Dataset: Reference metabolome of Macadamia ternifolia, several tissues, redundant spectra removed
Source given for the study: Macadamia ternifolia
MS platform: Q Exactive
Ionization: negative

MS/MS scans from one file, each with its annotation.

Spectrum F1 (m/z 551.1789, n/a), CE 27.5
59.0127 (I=51) 71.0127 (I=53) 89.0234 (I=57) 101.0235 (I=43) 175.0033 (I=41) 190.0270 (I=95) [C10H6O4-•] 205.0506 (I=100) [C11H9O4-] 323.0991 (I=42) [C12H19O10-]
367.1042 (I=45) [C17H19O9-] 551.1766 (I=59) [C26H31O13- precursor]
Annotation?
C26H31O13-; most likely C26H32O13 as [M-H]-. No structure assigned. Estimated probability 0.96.

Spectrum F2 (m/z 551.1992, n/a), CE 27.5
59.0127 (I=35) 71.0127 (I=43) 96.9591 (I=35) 101.0235 (I=28) 153.0190 (I=86) [C7H5O4-] 161.0451 (I=36) [C6H9O5-] 168.0425 (I=100) [C8H8O4-•] 183.0660 (I=74) [C9H11O4-]
389.1624 (I=80) [C21H25O7-] 491.1777 (I=80) [C21H31O13- (C2H4O2 lost)]
What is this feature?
C23H35O15-; most likely C21H32O13 as [M+CH3COO]-. No structure assigned. Estimated probability 0.96.

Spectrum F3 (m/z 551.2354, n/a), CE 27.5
59.0127 (I=67) 71.0127 (I=62) 89.0234 (I=62) 101.0235 (I=50) 175.0033 (I=38) 179.0560 (I=39) [C6H11O6-] 190.0270 (I=93) [C10H6O4-•] 205.0506 (I=100) [C11H9O4-]
323.0992 (I=45) [C12H19O10-] 367.1044 (I=45)
What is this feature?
Ion formula C24H39O14-; adduct and structure open. Estimated probability 0.91.

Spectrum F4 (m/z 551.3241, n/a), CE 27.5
99.0080 (I=10) 181.1234 (I=10) [C11H17O2-] 185.1180 (I=8) [C10H17O3-] 207.1026 (I=28) [C12H15O3-] 209.1184 (I=21) [C12H17O3-] 225.1134 (I=42) [C12H17O4-] 243.1242 (I=100) [C12H19O5-] 289.1821 (I=9) [C18H25O3-]
307.1924 (I=30) [C18H27O4-] 325.2029 (I=20) [C18H29O5-]
What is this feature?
Ion formula C30H47O9-; adduct and structure open. Estimated probability 0.98.

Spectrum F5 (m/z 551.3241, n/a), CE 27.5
99.0078 (I=10) 163.1124 (I=7) [C11H15O-] 181.1231 (I=12) [C11H17O2-] 199.1338 (I=7) [C11H19O3-] 207.1026 (I=24) [C12H15O3-] 225.1133 (I=35) [C12H17O4-] 243.1241 (I=100) [C12H19O5-] 244.1274 (I=6)
289.1818 (I=11) [C18H25O3-] 307.1922 (I=18) [C18H27O4-]
Which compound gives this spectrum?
C30H47O9-; most likely C30H48O9 as [M-H]-. No structure assigned. Estimated probability 0.96.

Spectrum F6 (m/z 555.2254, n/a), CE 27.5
149.0239 (I=18) [C8H5O3-] 150.0318 (I=73) [C8H6O3-•] 165.0553 (I=67) [C9H9O3-] 195.0661 (I=37) [C10H11O4-] 209.1182 (I=75) [C12H17O3-] 227.1288 (I=12) [C12H19O4-] 359.1509 (I=30) [C20H23O6-] 507.2036 (I=100) [C29H31O8- (CH4O2 lost)]
508.2073 (I=17) 555.2274 (I=18) [C30H35O10- precursor]
Annotation?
Ion formula C30H35O10-; adduct and structure open. Estimated probability 0.99.

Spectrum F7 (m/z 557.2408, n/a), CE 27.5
121.0288 (I=23) 122.0367 (I=17) [C7H6O2-•] 133.0289 (I=16) [C8H5O2-] 149.0239 (I=31) [C8H5O3-] 150.0318 (I=71) [C8H6O3-•] 165.0554 (I=84) [C9H9O3-] 195.0662 (I=27) [C10H11O4-] 361.1664 (I=57) [C20H25O6-]
509.2194 (I=100) [C29H33O8- (CH4O2 lost)] 510.2223 (I=19)
Best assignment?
Ion formula C30H37O10-; adduct and structure open. Estimated probability 0.99.

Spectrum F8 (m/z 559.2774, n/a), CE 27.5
59.0126 (I=16) 197.1184 (I=19) [C11H17O3-] 209.1183 (I=100) [C12H17O3-] 253.0930 (I=24) [C9H17O8-] 287.1653 (I=12) [C18H23O3-] 305.1767 (I=92) [C18H25O4-] 323.1871 (I=22) [C18H27O5-] 541.2672 (I=58) [C27H41O11- (H2O lost)]
542.2701 (I=12) 559.2780 (I=17) [C27H43O12- precursor]
What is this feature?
Ion formula C27H43O12-; adduct and structure open. Estimated probability 0.99.

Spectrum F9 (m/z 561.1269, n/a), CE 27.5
125.0238 (I=31) [C6H5O3-] 137.0238 (I=25) [C7H5O3-] 167.0345 (I=31) [C8H7O4-] 203.0349 (I=50) [C11H7O4-] 231.0301 (I=100) [C12H7O5-] 233.0457 (I=48) [C12H9O5-] 255.0303 (I=36) 381.0624 (I=55) [C20H13O8-]
399.0729 (I=61) [C20H15O9-] 561.1263 (I=31) [C26H25O14- precursor]
What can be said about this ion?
C26H25O14-; most likely C26H26O14 as [M-H]-. No structure assigned. Estimated probability 0.90.

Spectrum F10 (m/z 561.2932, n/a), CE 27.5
160.0161 (I=39) 171.1023 (I=43) [C9H15O3-] 175.0397 (I=39) [C10H7O3-] 209.1183 (I=65) [C12H17O3-] 253.0934 (I=46) [C9H17O8-] 283.0256 (I=28) 307.1923 (I=100) [C18H27O4-] 325.2028 (I=63) [C18H29O5-]
543.2830 (I=29) [C27H43O11- (H2O lost)] 561.2944 (I=37) [C27H45O12- precursor]
Identity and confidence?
C27H45O12-; most likely C27H46O12 as [M-H]-. No structure assigned. Estimated probability 0.96.

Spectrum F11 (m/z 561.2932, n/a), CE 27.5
59.0126 (I=14) 153.0916 (I=29) [C9H13O2-] 171.1023 (I=39) [C9H15O3-] 209.1183 (I=71) [C12H17O3-] 253.0933 (I=32) [C9H17O8-] 289.1815 (I=13) [C18H25O3-] 307.1922 (I=100) [C18H27O4-] 325.2027 (I=54) [C18H29O5-]
543.2824 (I=31) [C27H43O11- (H2O lost)] 561.2933 (I=15) [C27H45O12- precursor]
Identity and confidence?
Ion formula C27H45O12-; adduct and structure open. Estimated probability 1.00.

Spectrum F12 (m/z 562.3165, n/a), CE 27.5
78.9580 (I=8) 140.0111 (I=3) 214.0487 (I=4) 279.1972 (I=17) [C17H27O3-] 347.2601 (I=6) [C22H35O3-] 365.2704 (I=100) [C22H37O4-] 366.2740 (I=14) 562.3162 (I=27) [C27H49NO9P- precursor]
Best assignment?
C27H49NO9P-; most likely C27H50NO9P as [M-H]-. No structure assigned. Estimated probability 0.97.

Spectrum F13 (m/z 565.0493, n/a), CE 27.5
69.9390 (I=5) 78.9580 (I=100) 96.9687 (I=42) 111.0191 (I=8) 158.9248 (I=16) 211.0014 (I=5) [C5H8O7P-] 241.0121 (I=8) [C6H10O8P-] 272.9565 (I=5)
323.0292 (I=49) [C9H12N2O9P-] 565.0491 (I=23) [C15H23N2O17P2- precursor]
Best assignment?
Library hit: Uridine diphosphate glucose; C15H24N2O17P2; [M-H]-; O=c1ccn(C2OC(COP(=O)(O)OP(=O)(O)OC3OC(CO)C(O)C(O)C3O)C(O)C2O)c(=O)[nH]1. No standard was run, so an isomer is possible.

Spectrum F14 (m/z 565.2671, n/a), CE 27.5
71.0127 (I=3) 132.0210 (I=15) 133.0293 (I=3) 134.0367 (I=17) [C8H6O2-•] 160.0162 (I=81) 161.0195 (I=4) 175.0397 (I=90) [C10H7O3-] 176.0432 (I=6)
193.0505 (I=12) [C10H9O4-] 565.2669 (I=100) [C29H41O11- precursor]
Best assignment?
C29H41O11-; most likely C29H42O11 as [M-H]-. No structure assigned. Estimated probability 0.97.

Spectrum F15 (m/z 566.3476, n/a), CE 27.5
59.0127 (I=16) 78.9580 (I=6) 267.2335 (I=100) [C17H31O2-] 268.2368 (I=9) 492.3106 (I=36) [C24H47NO7P- (C3H6O2 lost)] 493.3140 (I=5)
What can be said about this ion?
Ion formula C27H53NO9P-; adduct and structure open. Estimated probability 1.00.

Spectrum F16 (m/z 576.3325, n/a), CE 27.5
61.9872 (I=6) 78.9580 (I=7) 80.9641 (I=5) 121.0288 (I=4) [C7H5O2-] 214.0485 (I=4) 347.2597 (I=8) [C22H35O3-] 379.2863 (I=100) [C23H39O4-] 380.2897 (I=14)
576.3322 (I=14) [C28H51NO9P- precursor]
What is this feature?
C28H51NO9P-; most likely C28H52NO9P as [M-H]-. No structure assigned. Estimated probability 0.92.

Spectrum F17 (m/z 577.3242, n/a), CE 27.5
59.0126 (I=27) 71.0128 (I=12) 101.0235 (I=9) 145.0865 (I=14) [C7H13O3-] 193.1231 (I=11) [C12H17O2-] 225.1497 (I=19) [C13H21O3-] 253.0934 (I=29) [C9H17O8-] 341.2340 (I=100) [C19H33O5-]
342.2377 (I=10) 517.3036 (I=39) [C26H45O10- (C2H4O2 lost)]
What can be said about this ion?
Ion formula C28H49O12-; adduct and structure open. Estimated probability 0.95.

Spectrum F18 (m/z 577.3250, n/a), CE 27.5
59.0127 (I=36) 61.9872 (I=12) 71.0127 (I=16) 101.0235 (I=12) 145.0865 (I=18) [C7H13O3-] 193.1234 (I=13) [C12H17O2-] 225.1499 (I=21) [C13H21O3-] 253.0934 (I=29) [C9H17O8-]
341.2341 (I=100) [C19H33O5-] 517.3036 (I=61) [C26H45O10- (C2H4O2 lost)]
What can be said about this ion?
Ion formula C28H49O12-; adduct and structure open. Estimated probability 0.95.

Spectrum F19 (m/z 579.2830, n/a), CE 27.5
59.0127 (I=5) 147.0081 (I=5) 149.0238 (I=9) [C8H5O3-] 164.0474 (I=7) [C9H8O3-•] 175.0034 (I=24) 190.0269 (I=65) [C10H6O4-•] 191.0307 (I=4) 205.0505 (I=70) [C11H9O4-]
223.0613 (I=7) [C11H11O5-] 579.2824 (I=100) [C30H43O11- precursor]
Annotation?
C30H43O11-; most likely C30H44O11 as [M-H]-. No structure assigned. Estimated probability 0.98.

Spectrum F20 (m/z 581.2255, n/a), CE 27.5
313.0725 (I=5) [C17H13O6-] 327.0883 (I=6) [C18H15O6-] 344.0907 (I=9) 358.1067 (I=18) [C19H18O7-•] 359.1141 (I=30) [C19H19O7-] 373.1301 (I=33) [C20H21O7-] 389.1249 (I=11) [C20H21O8-] 404.1485 (I=15) [C21H24O8-•]
419.1721 (I=100) [C22H27O8-] 420.1757 (I=12)
Best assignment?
C28H37O13-; most likely C28H38O13 as [M-H]-. No structure assigned. Estimated probability 0.99.
Possible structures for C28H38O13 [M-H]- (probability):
COc1cc(C2c3cc(OC)c(OC4OC(CO)C(O)C(O)C4O)c(OC)c3CC(CO)C2CO)cc(OC)c1O, p=10%
COc1cc(C2c3c(cc(OC)c(OC4OC(CO)C(O)C(O)C4O)c3OC)CC(CO)C2CO)cc(OC)c1O, p=4%
none of these, p=86%
